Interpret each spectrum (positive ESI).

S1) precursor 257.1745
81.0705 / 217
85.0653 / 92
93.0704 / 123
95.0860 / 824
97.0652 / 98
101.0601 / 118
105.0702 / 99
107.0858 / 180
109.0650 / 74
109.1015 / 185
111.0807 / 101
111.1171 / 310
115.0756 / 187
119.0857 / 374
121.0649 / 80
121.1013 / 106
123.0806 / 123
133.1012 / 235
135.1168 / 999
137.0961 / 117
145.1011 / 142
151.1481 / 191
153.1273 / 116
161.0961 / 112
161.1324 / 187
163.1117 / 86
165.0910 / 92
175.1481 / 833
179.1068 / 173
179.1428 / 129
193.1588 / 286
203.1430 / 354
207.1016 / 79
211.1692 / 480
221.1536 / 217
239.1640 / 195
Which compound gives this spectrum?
C14H25O4+; most likely C14H24O4 as [M+H]+. No structure assigned. (p = 0.95). Observed at 7.0 min.
Peaks:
  239.1640 C14H23O3+ (loss of H2O)
  221.1536 C14H21O2+ (loss of 2 H2O)
  211.1692 C13H23O2+ (loss of CH2O2)
  203.1430 C14H19O+ (loss of 3 H2O)
  193.1588 C13H21O+ (loss of CH2O2 + H2O)
  179.1428 C12H19O+ (loss of C2H6O3)
  179.1068 C11H15O2+ (loss of C3H10O2)
  175.1481 C13H19+ (loss of CH6O4)
  163.1117 C11H15O+ (loss of C3H10O3)
  161.1324 C12H17+ (loss of C2H8O4)
  161.0961 C11H13O+ (loss of C3H12O3)
  153.1273 C10H17O+
  151.1481 C11H19+
  145.1011 C11H13+
  135.1168 C10H15+
  121.0649 C8H9O+
  119.0857 C9H11+
  115.0756 C6H11O2+
  111.1171 C8H15+
  111.0807 C7H11O+
  109.1015 C8H13+
  109.0650 C7H9O+
  107.0858 C8H11+
  105.0702 C8H9+
  101.0601 C5H9O2+
  97.0652 C6H9O+
  95.0860 C7H11+
  93.0704 C7H9+
  85.0653 C5H9O+
  81.0705 C6H9+

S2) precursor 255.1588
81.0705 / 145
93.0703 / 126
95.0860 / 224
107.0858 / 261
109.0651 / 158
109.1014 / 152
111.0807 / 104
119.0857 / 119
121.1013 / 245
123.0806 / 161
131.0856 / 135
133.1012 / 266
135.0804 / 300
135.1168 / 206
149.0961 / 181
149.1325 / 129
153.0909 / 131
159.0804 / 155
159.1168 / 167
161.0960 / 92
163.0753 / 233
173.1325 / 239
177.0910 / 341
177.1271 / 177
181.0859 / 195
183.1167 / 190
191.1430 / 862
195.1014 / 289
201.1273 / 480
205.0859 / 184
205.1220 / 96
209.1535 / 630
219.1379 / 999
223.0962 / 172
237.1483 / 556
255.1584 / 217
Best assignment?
Composition C14H23O4+; not identified further. (p = 1.00). Observed at 7.0 min.
Peaks:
  255.1584 C14H23O4+ precursor
  237.1483 C14H21O3+ (loss of H2O)
  219.1379 C14H19O2+ (loss of 2 H2O)
  209.1535 C13H21O2+ (loss of CH2O2)
  205.1220 C13H17O2+ (loss of CH6O2)
  201.1273 C14H17O+ (loss of 3 H2O)
  195.1014 C11H15O3+ (loss of C3H8O)
  191.1430 C13H19O+ (loss of CH2O2 + H2O)
  183.1167 C14H15+ (loss of H8O4)
  181.0859 C10H13O3+ (loss of C4H10O)
  177.1271 C12H17O+ (loss of C2H6O3)
  177.0910 C11H13O2+ (loss of C3H10O2)
  173.1325 C13H17+ (loss of CH6O4)
  161.0960 C11H13O+ (loss of C3H10O3)
  159.1168 C12H15+ (loss of C2H8O4)
  159.0804 C11H11O+ (loss of C3H12O3)
  153.0909 C9H13O2+
  149.1325 C11H17+
  149.0961 C10H13O+
  135.1168 C10H15+
  135.0804 C9H11O+
  131.0856 C10H11+
  119.0857 C9H11+
  111.0807 C7H11O+
  109.1014 C8H13+
  109.0651 C7H9O+
  107.0858 C8H11+
  95.0860 C7H11+
  93.0703 C7H9+
  81.0705 C6H9+

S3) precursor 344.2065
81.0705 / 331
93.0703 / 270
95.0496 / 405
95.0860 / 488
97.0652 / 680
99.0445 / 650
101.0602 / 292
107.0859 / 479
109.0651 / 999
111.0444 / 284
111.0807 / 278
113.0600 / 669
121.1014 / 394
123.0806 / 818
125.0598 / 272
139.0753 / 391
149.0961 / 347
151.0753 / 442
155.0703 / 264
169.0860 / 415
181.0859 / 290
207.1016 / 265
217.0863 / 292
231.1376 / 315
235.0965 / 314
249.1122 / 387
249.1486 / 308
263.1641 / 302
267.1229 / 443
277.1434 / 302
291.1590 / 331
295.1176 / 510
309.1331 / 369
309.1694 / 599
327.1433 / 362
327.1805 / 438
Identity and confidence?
C17H30NO6+; most likely C17H26O6 as [M+NH4]+. No structure assigned. (p = 0.87). Observed at 7.0 min.
Peaks:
  327.1805 C17H27O6+ (loss of NH3)
  309.1694 C17H25O5+ (loss of H2O + NH3)
  291.1590 C17H23O4+ (loss of 2 H2O + NH3)
  277.1434 C16H21O4+ (loss of CH9NO2)
  267.1229 C14H19O5+ (loss of C3H11NO)
  263.1641 C16H23O3+ (loss of CH7NO3)
  249.1486 C15H21O3+ (loss of C2H9NO3)
  249.1122 C14H17O4+ (loss of C3H13NO2)
  231.1376 C15H19O2+
  181.0859 C10H13O3+
  169.0860 C9H13O3+
  155.0703 C8H11O3+
  151.0753 C9H11O2+
  149.0961 C10H13O+
  139.0753 C8H11O2+
  125.0598 C7H9O2+
  113.0600 C6H9O2+
  111.0807 C7H11O+
  111.0444 C6H7O2+
  109.0651 C7H9O+
  107.0859 C8H11+
  101.0602 C5H9O2+
  99.0445 C5H7O2+
  97.0652 C6H9O+
  95.0860 C7H11+
  95.0496 C6H7O+
  93.0703 C7H9+
  81.0705 C6H9+

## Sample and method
Source given for the study: environmental samples
Mass spectrometer: Q Exactive
Study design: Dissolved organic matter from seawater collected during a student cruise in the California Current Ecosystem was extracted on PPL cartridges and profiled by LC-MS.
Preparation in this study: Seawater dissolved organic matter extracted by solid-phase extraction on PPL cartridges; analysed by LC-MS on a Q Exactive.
Material: seawater dissolved organic matter
Extract: solid-phase extraction, PPL cartridge
Setting: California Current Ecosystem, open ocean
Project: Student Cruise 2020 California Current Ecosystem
